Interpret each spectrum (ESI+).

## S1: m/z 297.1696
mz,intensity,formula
93.070,34,C7H9+
95.086,49,C7H11+
97.065,75,C6H9O+
99.044,93,C5H7O2+
107.086,57,C8H11+
109.065,64,C7H9O+
109.102,50,C8H13+
111.081,49,C7H11O+
113.060,40,C6H9O2+
119.086,37,C9H11+
121.101,47,
123.081,100,
133.101,37,
135.081,42,
167.107,35,C10H15O2+
169.086,87,C9H13O3+
191.107,54,C12H15O2+
219.138,36,C14H19O2+ loss of C2H6O3
-> Ion formula C16H25O5+; adduct and structure open. Estimated probability 0.97. RT 7.4 min.

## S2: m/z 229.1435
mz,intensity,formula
81.070,9,C6H9+
83.086,6,C6H11+
93.070,6,C7H9+
95.086,9,C7H11+
99.081,13,C6H11O+
105.070,5,C8H9+
107.086,14,C8H11+
109.065,6,C7H9O+
109.101,33,C8H13+
123.117,14,
133.101,38,
137.096,5,
151.112,100,C10H15O+ loss of C2H6O3
169.122,14,C10H17O2+ loss of C2H4O2
175.148,6,
179.107,53,C11H15O2+ loss of CH6O2
211.133,5,C12H19O3+ loss of H2O
215.128,8,C11H19O4+ loss of CH2
-> C12H21O4+; most likely C12H20O4 as [M+H]+. No structure assigned. Estimated probability 0.97. RT 7.4 min.

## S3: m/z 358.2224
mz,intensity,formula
95.086,19,C7H11+
97.065,33,C6H9O+
99.045,24,C5H7O2+
109.065,42,C7H9O+
109.102,26,C8H13+
111.044,18,C6H7O2+
111.081,27,C7H11O+
113.060,23,C6H9O2+
119.086,17,C9H11+
123.081,57,
137.096,37,
139.075,100,C8H11O2+
169.086,51,C9H13O3+
179.107,27,C11H15O2+
197.117,29,C11H17O3+
265.143,17,C15H21O4+ loss of C3H11NO2
305.175,25,
323.185,41,
-> C18H32NO6+; most likely C18H28O6 as [M+NH4]+. No structure assigned. Estimated probability 0.98. RT 7.4 min.

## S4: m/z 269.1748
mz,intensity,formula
95.086,58,C7H11+
107.086,89,C8H11+
109.065,76,C7H9O+
109.101,56,C8H13+
111.081,44,C7H11O+
113.060,53,C6H9O2+
121.101,68,
123.081,100,
123.117,46,
125.096,71,
137.096,50,
147.117,56,C11H15+
149.096,44,C10H13O+
191.107,56,C12H15O2+ loss of C3H10O2
191.143,44,C13H19O+ loss of C2H6O3
205.159,46,C14H21O+ loss of CH2O2 + H2O
223.169,50,C14H23O2+ loss of CH2O2
233.154,46,C15H21O2+ loss of 2 H2O
-> Ion formula C15H25O4+; adduct and structure open. Estimated probability 1.00. RT 7.4 min.

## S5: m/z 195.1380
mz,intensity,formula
83.086,34,C6H11+
85.029,36,C4H5O2+
93.070,33,C7H9+
95.086,27,C7H11+
107.086,76,C8H11+ loss of C4H8O2
109.102,42,C8H13+ loss of C4H6O2
111.081,73,C7H11O+ loss of C5H8O
121.101,78,
125.133,37,C9H17+ loss of C3H2O2
135.081,50,
135.117,69,
137.096,75,
149.133,74,C11H17+ loss of CH2O2
153.091,53,C9H13O2+ loss of C3H6
153.127,100,C10H17O+ loss of C2H2O
159.117,30,C12H15+ loss of 2 H2O
177.127,50,C12H17O+ loss of H2O
195.138,41,C12H19O2+ (precursor)
-> Ion formula C12H19O2+; adduct and structure open. Estimated probability 1.00. RT 7.4 min.

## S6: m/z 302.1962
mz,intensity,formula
95.086,25,C7H11+
97.065,42,C6H9O+
99.044,41,C5H7O2+
107.086,22,C8H11+
109.101,41,C8H13+
113.060,29,C6H9O2+
123.081,28,
131.070,37,C6H11O3+
137.096,25,
139.075,100,C8H11O2+
175.112,28,C12H15O+
189.127,34,C13H17O+
193.122,32,C12H17O2+
207.138,36,C13H19O2+ loss of C2H9NO3
217.122,40,C14H17O2+ loss of CH11NO3
235.133,56,C14H19O3+ loss of CH9NO2
253.143,66,C14H21O4+ loss of CH7NO
285.169,34,
-> C15H28NO5+; most likely C15H24O5 as [M+NH4]+. No structure assigned. Estimated probability 0.99. RT 7.4 min.

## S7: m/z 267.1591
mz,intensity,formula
95.086,20,C7H11+
99.044,33,C5H7O2+
107.086,17,C8H11+
109.065,18,C7H9O+
109.101,19,C8H13+
113.060,26,C6H9O2+
121.101,21,
123.081,31,
133.101,19,
137.096,20,
139.075,100,C8H11O2+
149.096,27,C10H13O+
161.132,18,C12H17+
177.091,27,C11H13O2+ loss of C4H10O2
189.127,23,C13H17O+ loss of C2H6O3
231.138,35,C15H19O2+ loss of 2 H2O
249.148,27,
267.158,44,C15H23O4+ (precursor)
-> Ion formula C15H23O4+; adduct and structure open. Estimated probability 1.00. RT 7.4 min.

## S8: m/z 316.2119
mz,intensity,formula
85.065,31,C5H9O+
97.065,41,C6H9O+
99.044,100,C5H7O2+
107.086,33,C8H11+
109.101,17,C8H13+
111.044,41,C6H7O2+
111.081,23,C7H11O+
113.060,36,C6H9O2+
123.081,20,
125.096,17,
139.075,16,C8H11O2+
149.060,16,C9H9O2+
157.086,22,C8H13O3+
167.070,36,C9H11O3+
221.153,20,C14H21O2+ loss of C2H9NO3
263.164,20,C16H23O3+ loss of 2 H2O + NH3
281.174,17,
299.185,25,
-> C16H30NO5+; most likely C16H26O5 as [M+NH4]+. No structure assigned. Estimated probability 0.93. RT 7.4 min.

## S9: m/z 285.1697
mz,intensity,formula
95.086,43,C7H11+
97.065,62,C6H9O+
99.044,29,C5H7O2+
101.060,29,C5H9O2+
107.086,39,C8H11+
109.065,37,C7H9O+
109.102,59,C8H13+
111.081,44,C7H11O+
113.060,72,C6H9O2+
119.086,41,C9H11+
121.101,32,
123.081,70,
137.096,32,
139.075,100,C8H11O2+
147.117,31,C11H15+
189.127,33,C13H17O+ loss of C2H8O4
193.122,38,C12H17O2+ loss of C3H8O3
235.133,39,C14H19O3+ loss of CH6O2
-> Ion formula C15H25O5+; adduct and structure open. Estimated probability 1.00. RT 7.4 min.

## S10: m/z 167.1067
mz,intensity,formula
79.055,7,C6H7+ loss of C4H8O2
81.070,3,C6H9+ loss of C4H6O2
84.960,5,
85.065,3,C5H9O+ loss of C5H6O
91.055,9,C7H7+ loss of C3H8O2
93.070,4,C7H9+ loss of C3H6O2
105.070,5,C8H9+ loss of C2H6O2
107.050,3,C7H7O+ loss of C3H8O
107.086,44,C8H11+ loss of C2H4O2
109.065,7,C7H9O+ loss of C3H6O
109.101,5,C8H13+ loss of C2H2O2
121.101,8,
123.117,5,
125.096,3,
135.080,39,
149.096,3,C10H13O+ loss of H2O
149.133,3,
167.107,100,C10H15O2+ (precursor)
-> Ion formula C10H15O2+; adduct and structure open. Estimated probability 1.00. RT 7.4 min.

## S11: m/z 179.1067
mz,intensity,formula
81.070,16,C6H9+ loss of C5H6O2
91.055,9,C7H7+ loss of C4H8O2
93.070,8,C7H9+ loss of C4H6O2
95.086,11,C7H11+ loss of C4H4O2
105.070,19,C8H9+ loss of C3H6O2
107.086,9,C8H11+ loss of C3H4O2
109.065,14,C7H9O+ loss of C4H6O
109.102,14,C8H13+ loss of C3H2O2
119.086,13,C9H11+ loss of C2H4O2
121.065,10,C8H9O+ loss of C3H6O
121.101,12,
123.081,7,
123.117,15,
133.101,60,
137.096,58,
151.112,100,C10H15O+ loss of CO
161.096,15,C11H13O+ loss of H2O
179.107,59,C11H15O2+ (precursor)
-> Ion formula C11H15O2+; adduct and structure open. Estimated probability 1.00. RT 7.4 min.

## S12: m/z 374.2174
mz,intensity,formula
95.086,57,C7H11+
97.065,96,C6H9O+
99.045,58,C5H7O2+
107.086,54,C8H11+
109.065,81,C7H9O+
109.102,52,C8H13+
111.044,36,C6H7O2+
111.081,82,C7H11O+
113.060,83,C6H9O2+
121.101,46,
123.081,100,
125.060,42,C7H9O2+
125.096,42,
127.076,42,C7H11O2+
137.096,48,
139.075,41,C8H11O2+
153.091,46,C9H13O2+
169.086,51,C9H13O3+
-> C18H32NO7+; most likely C18H28O7 as [M+NH4]+. No structure assigned. Estimated probability 0.72. RT 7.4 min.

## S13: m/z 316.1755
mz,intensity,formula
85.065,25,C5H9O+
97.065,39,C6H9O+
99.044,100,C5H7O2+
107.086,27,C8H11+
109.101,14,C8H13+
111.044,38,C6H7O2+
111.081,18,C7H11O+
113.060,26,C6H9O2+
123.081,21,
139.075,15,C8H11O2+
149.060,16,C9H9O2+
157.086,24,C8H13O3+
167.070,38,C9H11O3+
221.153,15,C14H21O2+ loss of CH5NO4
263.164,17,
281.174,15,
299.148,16,
299.185,18,
-> C15H26NO6+; most likely C15H22O6 as [M+NH4]+. No structure assigned. Estimated probability 0.94. RT 7.4 min.

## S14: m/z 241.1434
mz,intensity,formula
81.070,32,C6H9+
99.044,84,C5H7O2+
109.065,68,C7H9O+
111.044,29,C6H7O2+
111.081,28,C7H11O+
121.101,46,
123.081,62,
141.091,100,C8H13O2+
145.101,23,C11H13+ loss of C2H8O4
149.096,36,C10H13O+ loss of C3H8O3
151.075,23,C9H11O2+ loss of C4H10O2
163.112,57,C11H15O+ loss of C2H6O3
167.107,33,C10H15O2+ loss of C3H6O2
169.086,60,C9H13O3+ loss of C4H8O
183.102,24,C10H15O3+ loss of C3H6O
191.107,22,C12H15O2+ loss of CH6O2
209.117,28,C12H17O3+ loss of CH4O
241.143,37,C13H21O4+ (precursor)
-> Ion formula C13H21O4+; adduct and structure open. Estimated probability 1.00. RT 7.5 min.

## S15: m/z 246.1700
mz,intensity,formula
81.070,2,
95.086,2,
107.086,3,
109.101,8,C8H13+
111.081,10,C7H11O+
113.060,8,C6H9O2+
123.117,9,
133.101,19,
137.096,8,
151.112,43,C10H15O+ loss of C2H9NO3
161.096,5,C11H13O+ loss of CH11NO3
169.122,9,C10H17O2+ loss of C2H7NO2
179.106,100,C11H15O2+ loss of CH9NO2
183.138,17,C11H19O2+ loss of CH5NO2
197.117,9,C11H17O3+ loss of CH7NO
211.133,13,C12H19O3+ loss of H2O + NH3
215.127,30,
229.143,16,
-> C12H24NO4+; most likely C12H20O4 as [M+NH4]+. No structure assigned. Estimated probability 0.97. RT 7.5 min.

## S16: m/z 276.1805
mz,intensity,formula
81.070,20,C6H9+
85.065,21,C5H9O+
95.086,10,C7H11+
97.065,14,C6H9O+
99.044,11,C5H7O2+
99.081,87,C6H11O+
101.060,19,C5H9O2+
107.086,15,C8H11+
109.065,32,C7H9O+
111.081,11,C7H11O+
113.060,74,C6H9O2+
121.101,18,
125.096,10,
127.075,100,C7H11O2+
141.091,21,C8H13O2+
147.117,16,C11H15+
167.107,20,C10H15O2+
225.148,17,
-> C13H26NO5+; most likely C13H22O5 as [M+NH4]+. No structure assigned. Estimated probability 0.96. RT 7.5 min.

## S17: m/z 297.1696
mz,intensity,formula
93.070,28,C7H9+
95.086,45,C7H11+
97.065,100,C6H9O+
99.045,73,C5H7O2+
107.086,39,C8H11+
109.065,39,C7H9O+
109.102,39,C8H13+
111.081,37,C7H11O+
113.060,26,C6H9O2+
121.101,29,
123.081,90,
125.060,34,C7H9O2+
137.096,55,
139.075,37,C8H11O2+
169.086,52,C9H13O3+
177.091,26,C11H13O2+
205.086,28,
237.112,27,C13H17O4+ loss of C3H8O
-> Ion formula C16H25O5+; adduct and structure open. Estimated probability 0.97. RT 7.5 min.

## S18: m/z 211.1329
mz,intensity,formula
81.034,4,
81.070,6,C6H9+
83.050,6,C5H7O+
95.086,5,C7H11+
105.070,5,C8H9+
107.086,6,C8H11+
109.065,17,C7H9O+
109.101,7,C8H13+
119.086,9,C9H11+ loss of C3H8O3
123.081,12,
123.117,10,
133.101,23,
137.060,4,C8H9O2+ loss of C4H10O
137.096,36,
151.075,64,C9H11O2+ loss of C3H8O
151.112,78,C10H15O+ loss of C2H4O2
161.096,9,C11H13O+ loss of CH6O2
179.106,100,C11H15O2+ loss of CH4O
-> Ion formula C12H19O3+; adduct and structure open. Estimated probability 1.00. RT 7.5 min.

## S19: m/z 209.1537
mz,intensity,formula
81.071,22,C6H9+
93.070,32,C7H9+
95.086,54,C7H11+
107.086,38,C8H11+
109.102,19,C8H13+
121.101,42,
133.101,20,
135.081,18,
135.117,26,
147.117,27,C11H15+ loss of C2H6O2
149.096,38,C10H13O+ loss of C3H8O
149.133,100,C11H17+ loss of C2H4O2
151.112,22,C10H15O+ loss of C3H6O
151.148,40,C11H19+ loss of C2H2O2
163.112,32,C11H15O+ loss of C2H6O
173.133,26,C13H17+ loss of 2 H2O
191.143,41,C13H19O+ loss of H2O
209.153,27,C13H21O2+ (precursor)
-> Ion formula C13H21O2+; adduct and structure open. Estimated probability 1.00. RT 7.5 min.

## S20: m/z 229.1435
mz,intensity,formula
81.070,6,C6H9+
93.070,3,
95.086,4,
105.070,4,
107.086,6,C8H11+
109.101,15,C8H13+
111.081,13,C7H11O+
123.117,19,
133.101,33,
137.096,16,
151.112,71,C10H15O+ loss of C2H6O3
161.096,10,C11H13O+ loss of CH8O3
169.122,6,C10H17O2+ loss of C2H4O2
179.107,100,C11H15O2+ loss of CH6O2
183.138,11,C11H19O2+ loss of CH2O2
197.117,5,C11H17O3+ loss of CH4O
211.133,4,C12H19O3+ loss of H2O
215.128,14,C11H19O4+ loss of CH2
-> C12H21O4+; most likely C12H20O4 as [M+H]+. No structure assigned. Estimated probability 0.98. RT 7.5 min.

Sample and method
Source given for the study: environmental samples
MS platform: Q Exactive
This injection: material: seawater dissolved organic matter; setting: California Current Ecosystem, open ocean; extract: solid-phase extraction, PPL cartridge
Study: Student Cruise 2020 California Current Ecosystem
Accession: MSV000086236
